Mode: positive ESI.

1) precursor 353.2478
81.0701 9 C6H9+
93.0700 8 C7H9+
95.0856 10 C7H11+
105.0698 6 C8H9+
107.0856 6 C8H11+
109.1017 5 C8H13+
119.0856 3 C9H11+
121.1011 3 C9H13+
133.1012 6 C10H13+
143.0856 5 C11H11+
145.1013 9 C11H13+
147.1170 7 C11H15+
157.1017 16 C12H13+
159.1167 15 C12H15+
171.1176 7 C13H15+
183.1169 7 C14H15+
185.1327 6 C14H17+
197.1319 10 C15H17+
199.1486 6 C15H19+
209.1332 3 C16H17+
211.1483 10 C16H19+
225.1644 7 C17H21+
235.1484 5 C18H19+
252.1882 5 C19H24+•
271.1697 4 C18H23O2+ (loss of C6H10)
317.2279 9 C24H29+ (loss of 2 H2O)
335.2375 20 C24H31O+ (loss of H2O)
353.2484 100 C24H33O2+ precursor
Result: Composition C24H33O2+; not identified further. Class: Steroids and steroid derivatives. Confidence 0.99. Eluted at 237 s.

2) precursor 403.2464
58.0549 3
64.9779 7
109.0649 4 C7H9O+
109.1011 3 C8H13+
119.0858 3 C9H11+
121.0647 4 C8H9O+
151.0755 4 C9H11O2+
250.7480 3
250.7762 3
254.9687 3
261.1501 3
288.0051 5
349.2169 13 C24H29O2+ (loss of 3 H2O)
367.2261 17 C24H31O3+ (loss of 2 H2O)
385.2370 15 C24H33O4+ (loss of H2O)
403.2463 100 C24H35O5+ precursor
Result: Composition C24H35O5+; not identified further. Class: Steroids and steroid derivatives. Confidence 0.91. Eluted at 237 s.
Possible structures for C24H34O5 [M+H]+ (probability): Dehydrocholic acid, CC(CCC(=O)O)C1CCC2C3C(=O)CC4CC(=O)CCC4(C)C3CC(=O)C12C (9%) | Bufogenin B, CC12CCC(O)CC1CCC1C2CCC2(C)C(c3ccc(=O)oc3)C(O)CC12O (6%) | 3,12,15-Trioxo-5beta-cholan-24-oic Acid, CC(CCC(=O)O)C1CC(=O)C2C3CCC4CC(=O)CCC4(C)C3CC(=O)C12C (5%) | other (80%)

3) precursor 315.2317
67.0545 7 C5H7+
81.0700 19 C6H9+
93.0699 17 C7H9+
95.0853 12 C7H11+
105.0700 16 C8H9+
107.0856 25 C8H11+
109.1011 12 C8H13+
119.0855 21 C9H11+
121.1014 25 C9H13+
123.1172 6 C9H15+
131.0854 13 C10H11+
133.1013 23 C10H13+
135.1167 20 C10H15+
145.1013 16 C11H13+
147.1169 31 C11H15+
149.1327 6 C11H17+
151.1120 14 C10H15O+
157.1011 15 C12H13+
159.1168 23 C12H15+
173.1320 17 C13H17+
175.1120 20 C12H15O+
177.1277 7 C12H17O+
185.1329 12 C14H17+
203.0656 17
269.1895 12 C19H25O+ (loss of C2H6O)
279.2100 23 C21H27+ (loss of 2 H2O)
297.2204 57 C21H29O+ (loss of H2O)
315.2311 100 C21H31O2+ precursor
Result: Composition C21H31O2+; not identified further. Class: Steroids and steroid derivatives. Confidence 1.00. Eluted at 238 s.

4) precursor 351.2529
81.0700 40 C6H9+
93.0700 45 C7H9+
95.0855 44 C7H11+
105.0700 31 C8H9+
107.0854 66 C8H11+
109.1010 26 C8H13+
119.0856 38 C9H11+
121.1011 58 C9H13+
133.1013 48 C10H13+
135.1169 39 C10H15+
143.0855 21 C11H11+
145.1015 39 C11H13+
147.1168 67 C11H15+
149.1326 22 C11H17+
151.1119 27 C10H15O+
157.1012 37 C12H13+
159.1166 49 C12H15+
161.1326 24 C12H17+
171.1168 24 C13H15+
173.1322 25 C13H17+
175.1122 24 C12H15O+
185.1324 20 C14H17+
197.1323 25
279.2099 52 C21H27+ (loss of H8O4)
297.2209 87 C21H29O+ (loss of 3 H2O)
315.2319 100 C21H31O2+ (loss of 2 H2O)
333.2430 68 C21H33O3+ (loss of H2O)
351.2529 28 C21H35O4+ precursor
Result: Ion C21H35O4+, likely [M+H]+ of C21H34O4; structure open. Class: Steroids and steroid derivatives. Confidence 0.95. Eluted at 239 s.
Possible structures for C21H34O4 [M+H]+ (probability): 3alpha,20alpha,21-Trihydroxy-5beta-pregnane-11-one, CC12CC(=O)C3C(CCC4CC(O)CCC43C)C1CCC2C(O)CO (30%) | Pregnanetriolone, CC(O)C1(O)CCC2C3CCC4CC(O)CCC4(C)C3C(=O)CC21C (7%) | other (63%)

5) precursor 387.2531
64.9778 8
81.0701 8 C6H9+
86.0962 5
93.0698 6 C7H9+
105.0700 6 C8H9+
107.0853 6 C8H11+
111.0806 7 C7H11O+
123.0807 5 C8H11O+
131.0858 5 C10H11+
145.1018 6 C11H13+
157.1010 21 C12H13+
159.1168 8 C12H15+
185.1322 5 C14H17+
197.1324 5 C15H17+
199.1475 7 C15H19+
209.1328 31 C16H17+
223.1497 14
227.1432 23 C16H19O+
275.1799 5 C21H23+
315.2099 16 C24H27+ (loss of H8O4)
333.2224 41 C24H29O+ (loss of 3 H2O)
334.2240 6
351.2327 72 C24H31O2+ (loss of 2 H2O)
352.2345 5
369.1629 6
369.2413 74 C24H33O3+ (loss of H2O)
370.2471 6
387.2539 100 C24H35O4+ precursor
Result: Composition C24H35O4+; not identified further. Class: Steroids and steroid derivatives. Confidence 1.00. Eluted at 242 s.

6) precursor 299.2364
81.0701 14 C6H9+
93.0699 11 C7H9+
95.0856 14 C7H11+
105.0698 4 C8H9+
107.0489 10 C7H7O+
107.0858 15 C8H11+
109.1013 11 C8H13+
121.1011 14 C9H13+
123.1168 4 C9H15+
131.0856 4 C10H11+
133.1017 9 C10H13+
135.1167 13 C10H15+
145.1010 10 C11H13+
147.1167 19 C11H15+
149.1328 6 C11H17+
157.1013 4 C12H13+
159.1166 12 C12H15+
171.1173 5 C13H15+
173.1323 11 C13H17+
185.1322 12 C14H17+
187.1483 15 C14H19+
199.1488 10 C15H19+
201.1639 5 C15H21+ (loss of C6H10O)
225.1638 6 C17H21+ (loss of C4H10O)
253.1944 4 C19H25+ (loss of C2H6O)
255.2104 10 C19H27+ (loss of C2H4O)
281.2254 48 C21H29+ (loss of H2O)
299.2361 100 C21H31O+ precursor
Result: Composition C21H31O+; not identified further. Class: Steroids and steroid derivatives. Confidence 1.00. Eluted at 243 s.

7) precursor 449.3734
50.9042 5
64.9780 6
95.0854 6 C7H11+
112.0760 9 C6H10NO+
135.0363 6
223.1940 6
396.3260 23 C27H42NO+ (loss of 2 H2O + NH3)
414.3362 74 C27H44NO2+ (loss of H2O + NH3)
415.3385 11
431.3640 31 C27H47N2O2+ (loss of H2O)
432.3483 100 C27H46NO3+ (loss of NH3)
433.3499 10
449.3742 90 C27H49N2O3+ precursor
Result: Ion C27H49N2O3+, likely [M+H]+ of C27H48N2O3; structure open. Class: Steroids and steroid derivatives. Confidence 0.97. Eluted at 243 s.
Possible structures for C27H48N2O3 [M+H]+ (probability): CC(CCC(=O)NCCCN)C1CCC2C3CC(O)C4CC(O)CCC4(C)C3CCC12C (in silico) (11%) | CC(CCC(=O)NCCCN)C1CCC2C3CCC4CC(O)CCC4(C)C3CC(O)C12C (in silico) (9%) | other (80%)

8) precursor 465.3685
72.0810 5 C4H10N+
112.0758 12 C6H10NO+
112.0947 3
114.0909 6 C6H12NO+
119.0659 3
130.8904 3
281.1613 3
289.9675 3
293.2256 4
295.2402 3
319.2418 4 C24H31+
337.2523 4 C24H33O+
394.3107 44 C27H40NO+ (loss of H9NO3)
411.3364 20 C27H43N2O+ (loss of 3 H2O)
412.3193 17 C27H42NO2+ (loss of 2 H2O + NH3)
413.3255 4
428.3776 3
429.3491 13 C27H45N2O2+ (loss of 2 H2O)
430.3359 11
446.3821 4
447.3601 13 C27H47N2O3+ (loss of H2O)
448.3470 18
465.3683 100 C27H49N2O4+ precursor
Result: 1,3-diaminopropane-CA, CC(CCC(=O)NCCCN)C1CCC2C3C(O)CC4CC(O)CCC4(C)C3CC(O)C12C or a close isomer (C27H48N2O4, [M+H]+). Class: Steroids and steroid derivatives. Confidence 0.91. Eluted at 244 s.
Possible structures for C27H48N2O4 [M+H]+ (probability): 1,3-diaminopropane-CA, CC(CCC(=O)NCCCN)C1CCC2C3C(O)CC4CC(O)CCC4(C)C3CC(O)C12C (35%) | CC(CCC(=O)NCCCN)C1CCC2C3C(O)C(O)C4CC(O)CCC4(C)C3CCC12C (in silico) (3%) | other (62%)

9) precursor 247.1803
55.0548 4 C4H7+
70.0657 1
83.0856 11 C6H11+
121.0886 7
122.0964 100 C8H12N+
123.0999 3
126.0912 17 C7H12NO+
159.1169 1
247.1810 34 C15H23N2O+ precursor
Result: Composition C15H23N2O+; not identified further. Confidence 0.98. Eluted at 246 s.

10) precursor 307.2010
55.0547 2
83.0856 5 C6H11+
122.0963 37 C8H12N+
123.0995 1
126.0913 7 C7H12NO+
164.1069 10 C10H14NO+
182.1175 100 C10H16NO2+
183.1209 6
247.1803 17 C15H23N2O+ (loss of C2H4O2)
248.1830 2
289.1908 2
307.2014 8 C17H27N2O3+ precursor
Result: Ion formula probably C17H27N2O3+. Confidence 0.51. Eluted at 246 s.

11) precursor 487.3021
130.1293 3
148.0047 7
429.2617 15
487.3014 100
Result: Composition C27H44NaO6+; not identified further. Confidence 0.92. Eluted at 248 s.

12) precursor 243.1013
105.0698 12 C8H9+
107.0491 53 C7H7O+ hydroxybenzyl
108.0525 2
121.0648 2 C8H9O+
123.0440 83 C7H7O2+
124.0473 3
133.0647 100 C9H9O+
134.0679 5
137.0596 3 C8H9O2+
149.0598 5 C9H9O2+ (*C1COc2cc(O)ccc2C1)
243.1019 9 C15H15O3+ precursor
Result: Level 2: Equol | C15H14O3 | [M+H]+ | Oc1ccc(C2COc3cc(O)ccc3C2)cc1 Isomers are not excluded. (Isoflavonoids). Eluted at 250 s.

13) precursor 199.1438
55.0547 8 C4H7+
57.0703 2
61.0400 1
69.0702 82 C5H9+
70.0735 2
71.0858 1
74.0967 1
86.0965 3
87.0189 4 C2H3N2O2+
111.1168 12 C8H15+ (loss of C2H4N2O2)
138.1277 6 C9H16N+ (loss of CH3NO2)
139.1117 100 C9H15O+ (loss of CH4N2O)
140.1150 6
156.1384 9 C9H18NO+ (loss of HNCO)
199.1452 2 C10H19N2O2+ precursor
Result: Ion C10H19N2O2+, likely [M+H]+ of C10H18N2O2; structure open. Confidence 0.96. Eluted at 251 s.
Possible structures for C10H18N2O2 [M+H]+ (probability): N-carbamoyl-2-ethylideneheptanamide, CC=C(CCCCC)C(=O)NC(N)=O (9%) | 2-amino-5-hexyl-5-methyl-1,3-oxazol-4-one, CCCCCCC1(C)OC(N)=NC1=O (9%) | other (82%)

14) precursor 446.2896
81.0701 31 C6H9+
95.0855 59 C7H11+
105.0696 14 C8H9+
107.0851 14 C8H11+
109.1012 34 C8H13+
121.1012 14 C9H13+
131.0851 14 C10H11+
133.1009 14 C10H13+
145.1012 15 C11H13+
147.1167 33 C11H15+
157.1014 35 C12H13+
159.1167 40 C12H15+
173.1337 14
175.1117 15 C12H15O+
199.1482 27 C15H19+
203.1794 25 C15H23+
209.1322 43 C16H17+
213.1648 26 C16H21+
251.1795 37 C19H23+
253.1944 45 C19H25+
269.1904 26 C19H25O+
297.2571 14 C22H33+
307.2425 100 C23H31+
317.2269 35 C24H29+
325.2521 91 C23H33O+
335.2357 93 C24H31O+
353.2473 82 C24H33O2+ (loss of C2H7NO3)
428.2781 16 C26H38NO4+ (loss of H2O)
Result: Composition C26H40NO5+; not identified further. Class: Steroids and steroid derivatives. Confidence 0.99. Eluted at 251 s.
Possible structures (probability): Glyco-delta22-omega-muricholic acid, CC(C=CC(=O)NCC(=O)O)C1CCC2C3C(O)C(O)C4CC(O)CCC4(C)C3CCC12C as [M+H-H2O]+ (6%) | CC(=CCC(=O)NCC(=O)O)C1CCC2C3C(=O)CC4CC(O)CCC4(C)C3CCC12C as [M+H]+ (in silico) (4%) | other (90%)

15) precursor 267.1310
83.0217 17
139.1117 1
157.0603 1
163.1092 8 C9H16NaO+
223.1417 10 C10H20N2NaO2+ (loss of CO2)
250.1049 100 C11H17NNaO4+ (loss of NH3)
251.1078 6
267.1312 80 C11H20N2NaO4+ precursor
Result: Ion C11H20N2NaO4+, likely [M+Na]+ of C11H20N2O4; structure open. Confidence 0.98. Eluted at 252 s.
Possible structures for C11H20N2O4 [M+Na]+ (probability): 2-(carbamoylcarbamoyl)-2-ethyl-3-methylhexanoic acid, CCCC(C)C(CC)(C(=O)O)C(=O)NC(N)=O (25%) | other (75%)

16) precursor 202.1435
55.0547 2
57.0703 16 C4H9+
69.0702 55 C5H9+
70.0735 2
71.0494 2
71.0858 24 C5H11+
72.0810 8 C4H10N+
73.0651 2
83.0855 1
86.0601 1
86.0965 66 C5H12N+
87.0805 6 C5H11O+
87.1000 1
97.1012 4 C7H13+
100.0756 2
100.1121 2
111.1168 43 C8H15+ (loss of C2H5NO3)
112.1205 2
114.0550 3
121.1009 2
139.1116 10 C9H15O+ (loss of CH5NO2)
156.1383 100 C9H18NO+ (loss of CH2O2)
157.1223 19 C9H17O2+ (loss of CH3NO)
157.1415 5
184.1330 5 C10H18NO2+ (loss of H2O)
202.1437 3 C10H20NO3+ precursor
Result: Ion C10H20NO3+, likely [M+H]+ of C10H19NO3; structure open. Confidence 0.99. Eluted at 253 s.

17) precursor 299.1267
105.0699 4 C8H9+
107.0491 71 C7H7O+ (*Cc1cccc(O)c1)
108.0524 3
121.0283 2 C7H5O2+
121.0648 5 C8H9O+
128.0708 1
131.0491 1 C9H7O+
133.0647 100 C9H9O+
134.0681 5
135.0437 2 C8H7O2+
145.0647 6 C10H9O+
149.0597 7 C9H9O2+
159.0804 4 C11H11O+
161.0599 3 C10H9O2+
187.0752 2 C12H11O2+
217.1014 1 C17H13+ (loss of CH6O4)
220.0887 1
233.0965 1 C17H13O+ (loss of CH6O3)
235.1116 7 C17H15O+ (loss of CH2O2 + H2O)
245.0958 8 C18H13O+ (loss of 3 H2O)
248.0828 3
253.1223 1 C17H17O2+ (loss of CH2O2)
263.1065 20 C18H15O2+ (loss of 2 H2O)
264.1094 2
281.1169 14 C18H17O3+ (loss of H2O)
281.2247 1
282.1205 1
299.1270 8 C18H19O4+ precursor
Result: Neutral formula C18H18O4 ([M+H]+); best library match Enterolactone, SMILES O=C1OCC(Cc2cccc(O)c2)C1Cc1cccc(O)c1. No standard was run, so an isomer is possible. Belongs to Lignans, neolignans and related compounds / Furanoid lignans. Eluted at 254 s.

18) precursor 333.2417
81.0700 14 C6H9+
91.0539 5 C7H7+
93.0698 11 C7H9+
95.0855 11 C7H11+
105.0699 7 C8H9+
107.0855 21 C8H11+
109.1012 5 C8H13+
119.0855 8 C9H11+
121.1012 13 C9H13+
131.0854 7 C10H11+
133.1012 11 C10H13+
135.0802 5 C9H11O+
135.1167 16 C10H15+
145.1012 9 C11H13+
147.1167 12 C11H15+
149.1325 21 C11H17+
157.1010 5 C12H13+
159.1168 12 C12H15+
161.1324 18 C12H17+
171.1167 5 C13H15+
173.1323 7 C13H17+
175.1478 8 C13H19+
185.1326 6 C14H17+
189.1277 5 C13H17O+
279.2100 14 C21H27+ (loss of 3 H2O)
297.2208 14 C21H29O+ (loss of 2 H2O)
315.2318 11 C21H31O2+ (loss of H2O)
333.2421 100 C21H33O3+ precursor
Result: Ion C21H33O3+, likely [M+H]+ of C21H32O3; structure open. Class: Steroids and steroid derivatives. Confidence 0.94. Eluted at 254 s.
Possible structures for C21H32O3 [M+H]+ (probability): CC12CCC(O)CC1CCC1C2CCC2(C)C(=CC=O)CCC12O (9%) | CC12CCC3C(CCC4CC(O)CCC43C)C1CC=C2C(=O)CO (in silico) (7%) | CC(=O)C1=CC(O)C2C3CCC4CC(O)CCC4(C)C3CCC12C (6%) | Alfaxalone, CC(=O)C1CCC2C3CCC4CC(O)CCC4(C)C3C(=O)CC12C (6%) | CC(=O)C12OC1CC1C3CCC4CC(O)CCC4(C)C3CCC12C (3%) | other (69%)

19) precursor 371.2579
81.0700 7 C6H9+
93.0700 7 C7H9+
95.0855 21 C7H11+
105.0699 5 C8H9+
107.0857 8 C8H11+
121.1008 7 C9H13+
123.0799 5 C8H11O+
133.1012 7 C10H13+
135.1162 5 C10H15+
145.1007 21 C11H13+
147.1164 6 C11H15+
157.1011 13 C12H13+
159.1167 24 C12H15+
171.1170 7 C13H15+
175.1119 6 C12H15O+
183.1167 5 C14H15+
185.1321 6 C14H17+
187.1484 5 C14H19+
197.1316 5 C15H17+
211.1486 13 C16H19+
225.1632 5 C17H21+
252.1860 5
253.1944 5 C19H25+
325.2509 5
335.2372 20 C24H31O+ (loss of 2 H2O)
353.2477 71 C24H33O2+ (loss of H2O)
354.2521 12
371.2584 100 C24H35O3+ precursor
Result: Composition C24H35O3+; not identified further. Class: Steroids and steroid derivatives. Confidence 1.00. Eluted at 255 s.

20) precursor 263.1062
70.0654 2
79.0544 1
91.0542 1
99.0442 1
107.0491 4 C7H7O+
119.0489 6 C8H7O+
131.0488 3 C9H7O+
135.0438 10 C8H7O2+
150.0674 3
151.0756 2
169.0649 4 C12H9O+ (loss of C6H6O)
200.1147 1
207.0798 1
207.1184 1
216.1463 4
217.1019 8 C17H13+ (loss of CH2O2)
220.0878 3
227.0846 1
231.0808 3 C17H11O+ (loss of CH4O)
233.0956 4 C17H13O+ (loss of CH2O)
235.1116 12 C17H15O+ (loss of CO)
244.1417 7
245.0959 48 C18H13O+ (loss of H2O)
246.0990 5
247.0753 1
248.0834 12 C17H12O2+•
261.0897 3
263.1064 100 C18H15O2+ precursor
Result: Composition C18H15O2+; not identified further. Confidence 1.00. Eluted at 255 s.

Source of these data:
Organism or sample type: Rattus norvegicus
MS platform: Q Exactive
Method: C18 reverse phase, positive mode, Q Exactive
Material: cecum
Setting: site NY
Extract: 50% MeOH
Data set: CMI - SEED - Cecum Metabolomics
Tags: rat, cecum, SEED, CMI
Repository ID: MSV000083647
